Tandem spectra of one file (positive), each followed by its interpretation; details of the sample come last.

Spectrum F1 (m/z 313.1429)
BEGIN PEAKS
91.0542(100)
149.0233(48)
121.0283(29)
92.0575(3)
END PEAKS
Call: [M+H]+ of C19H20O4: Benzyl butyl phthalate, CCCCOC(=O)c1ccccc1C(=O)OCc1ccccc1, or an isomer much like it. RT = 6.0 min.
Possible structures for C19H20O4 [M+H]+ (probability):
- Benzyl butyl phthalate, CCCCOC(=O)c1ccccc1C(=O)OCc1ccccc1: 0.47
- something else: 0.53
Peak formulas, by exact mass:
- 149.0233: C8H5O3+
- 121.0283: C7H5O2+
- 91.0542: C7H7+

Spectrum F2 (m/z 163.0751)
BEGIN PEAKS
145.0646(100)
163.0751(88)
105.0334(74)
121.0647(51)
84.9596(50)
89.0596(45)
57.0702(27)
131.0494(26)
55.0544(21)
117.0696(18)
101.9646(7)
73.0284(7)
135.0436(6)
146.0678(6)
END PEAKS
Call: Composition C10H11O2+; not identified further. RT = 6.1 min.
Peak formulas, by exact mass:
- 163.0751: C10H11O2+ precursor
- 145.0646: C10H9O+
- 135.0436: C8H7O2+
- 131.0494: C9H7O+
- 121.0647: C8H9O+
- 117.0696: C9H9+
- 105.0334: C7H5O+
- 73.0284: C3H5O2+
- 55.0544: C4H7+

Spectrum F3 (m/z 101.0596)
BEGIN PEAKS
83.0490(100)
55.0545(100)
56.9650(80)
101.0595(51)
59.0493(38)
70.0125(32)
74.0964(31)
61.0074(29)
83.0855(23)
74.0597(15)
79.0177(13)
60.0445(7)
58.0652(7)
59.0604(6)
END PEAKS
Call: Composition C5H9O2+; not identified further. May be an in-source fragment. RT = 6.1 min.
Peak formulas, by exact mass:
- 101.0595: C5H9O2+ precursor
- 83.0490: C5H7O+
- 59.0493: C3H7O+
- 55.0545: C4H7+

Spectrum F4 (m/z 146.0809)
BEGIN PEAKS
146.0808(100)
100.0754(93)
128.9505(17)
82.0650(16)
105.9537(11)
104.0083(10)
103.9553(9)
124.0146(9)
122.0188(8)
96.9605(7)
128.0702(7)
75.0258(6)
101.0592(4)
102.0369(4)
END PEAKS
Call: Ion C6H12NO3+, likely [M+H]+ of C6H11NO3; structure open. RT = 6.1 min.
Peak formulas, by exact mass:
- 146.0808: C6H12NO3+ precursor
- 128.0702: C6H10NO2+
- 101.0592: C5H9O2+
- 100.0754: C5H10NO+
- 82.0650: C5H8N+

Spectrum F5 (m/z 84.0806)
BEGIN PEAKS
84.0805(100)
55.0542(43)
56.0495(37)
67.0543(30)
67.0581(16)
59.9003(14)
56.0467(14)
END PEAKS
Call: Ion C5H10N+, likely [M+H]+ of C5H9N; structure open. RT = 6.2 min.
Possible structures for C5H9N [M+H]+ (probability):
- 1,2,3,6-Tetrahydropyridine, C1=CCNCC1: 0.30
- 1-Piperideine, C1=NCCCC1: 0.12
- 2-ethylidene-3-methylaziridine, CC=C1NC1C: 0.12
- 3-azabicyclo[3.1.0]hexane, C1NCC2CC12: 0.05
- something else: 0.41
Peak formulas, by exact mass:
- 84.0805: C5H10N+ precursor
- 67.0543: C5H7+
- 56.0495: C3H6N+
- 55.0542: C4H7+

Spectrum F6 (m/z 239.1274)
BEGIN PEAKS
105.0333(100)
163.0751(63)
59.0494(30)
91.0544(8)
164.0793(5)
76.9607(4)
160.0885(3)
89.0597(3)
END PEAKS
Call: Ion C13H19O4+, likely [M+H]+ of C13H18O4; structure open. RT = 6.2 min.
Possible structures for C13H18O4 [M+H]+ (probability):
- 2-[2-(2-methoxyethoxy)ethoxy]-1-phenylethanone, COCCOCCOCC(=O)c1ccccc1: 0.14
- 1-(2-hydroxypropoxy)propan-2-yl benzoate, CC(O)COCC(C)OC(=O)c1ccccc1: 0.09
- something else: 0.77
Peak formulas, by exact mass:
- 163.0751: C10H11O2+
- 105.0333: C7H5O+
- 91.0544: C7H7+
- 59.0494: C3H7O+

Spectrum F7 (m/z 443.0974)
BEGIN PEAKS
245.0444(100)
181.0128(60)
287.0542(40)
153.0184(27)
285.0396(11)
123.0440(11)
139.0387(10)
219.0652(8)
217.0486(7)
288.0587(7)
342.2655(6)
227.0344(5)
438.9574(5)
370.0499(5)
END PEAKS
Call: Composition C22H19O10+; not identified further. RT = 6.2 min.
Peak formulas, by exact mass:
- 287.0542: C15H11O6+
- 285.0396: C15H9O6+
- 245.0444: C13H9O5+
- 227.0344: C13H7O4+
- 219.0652: C12H11O4+
- 217.0486: C12H9O4+
- 181.0128: C8H5O5+
- 153.0184: C7H5O4+
- 139.0387: C7H7O3+
- 123.0440: C7H7O2+

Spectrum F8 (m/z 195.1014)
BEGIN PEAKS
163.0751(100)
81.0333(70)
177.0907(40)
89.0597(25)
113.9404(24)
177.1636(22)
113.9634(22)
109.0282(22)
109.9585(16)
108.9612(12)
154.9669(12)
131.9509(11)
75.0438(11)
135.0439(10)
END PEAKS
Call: Ion C11H15O3+, likely [M+H]+ of C11H14O3; structure open. RT = 6.2 min.
Peak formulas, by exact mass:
- 177.0907: C11H13O2+
- 163.0751: C10H11O2+
- 135.0439: C8H7O2+
- 109.0282: C6H5O2+
- 81.0333: C5H5O+
- 75.0438: C3H7O2+

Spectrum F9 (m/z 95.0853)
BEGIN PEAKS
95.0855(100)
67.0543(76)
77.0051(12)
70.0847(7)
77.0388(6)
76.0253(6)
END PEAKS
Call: Composition C7H11+; not identified further. RT = 6.2 min.
Peak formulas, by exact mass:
- 95.0855: C7H11+ precursor
- 67.0543: C5H7+

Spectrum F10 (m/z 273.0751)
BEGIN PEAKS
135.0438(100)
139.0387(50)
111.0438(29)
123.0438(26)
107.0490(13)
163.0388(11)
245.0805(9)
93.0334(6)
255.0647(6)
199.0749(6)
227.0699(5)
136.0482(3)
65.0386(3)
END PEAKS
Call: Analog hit: Dihydrodaidzein | O=C1c2ccc(O)cc2OCC1c1ccc(O)cc1 | [M+H]+ | delta +15.9949 | +O. Likely C15H12O5, observed as [M+H]+. Likely change: an extra oxygen (hydroxylated or oxidized form). The formula is firmer than the structure. RT = 6.2 min.
Peak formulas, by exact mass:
- 255.0647: C15H11O4+
- 245.0805: C14H13O4+
- 227.0699: C14H11O3+
- 199.0749: C13H11O2+
- 163.0388: C9H7O3+
- 139.0387: C7H7O3+
- 135.0438: C8H7O2+
- 123.0438: C7H7O2+
- 111.0438: C6H7O2+
- 107.0490: C7H7O+
- 93.0334: C6H5O+

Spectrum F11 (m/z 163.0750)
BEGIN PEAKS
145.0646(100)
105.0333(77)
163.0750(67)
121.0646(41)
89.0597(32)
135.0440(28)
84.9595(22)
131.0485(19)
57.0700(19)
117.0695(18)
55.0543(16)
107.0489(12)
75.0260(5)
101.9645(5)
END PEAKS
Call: Composition C10H11O2+; not identified further. May be an in-source fragment. RT = 6.2 min.
Peak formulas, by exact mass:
- 163.0750: C10H11O2+ precursor
- 145.0646: C10H9O+
- 135.0440: C8H7O2+
- 131.0485: C9H7O+
- 121.0646: C8H9O+
- 117.0695: C9H9+
- 107.0489: C7H7O+
- 105.0333: C7H5O+
- 55.0543: C4H7+

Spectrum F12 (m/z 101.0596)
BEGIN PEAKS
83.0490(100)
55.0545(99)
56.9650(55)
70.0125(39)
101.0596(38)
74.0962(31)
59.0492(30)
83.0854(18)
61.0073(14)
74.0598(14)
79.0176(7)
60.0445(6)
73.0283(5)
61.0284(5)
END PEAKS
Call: Composition C5H9O2+; not identified further. May be an in-source fragment. RT = 6.3 min.
Peak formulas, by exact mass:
- 101.0596: C5H9O2+ precursor
- 83.0490: C5H7O+
- 73.0283: C3H5O2+
- 61.0284: C2H5O2+
- 59.0492: C3H7O+
- 55.0545: C4H7+

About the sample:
Listed for the study as a whole: Aspergillaceae sp., Meruliaceae sp.
Instrument: Q Exactive Plus
Material: unwetted wood shavings
Extract: 50/50 methanol/water
Project: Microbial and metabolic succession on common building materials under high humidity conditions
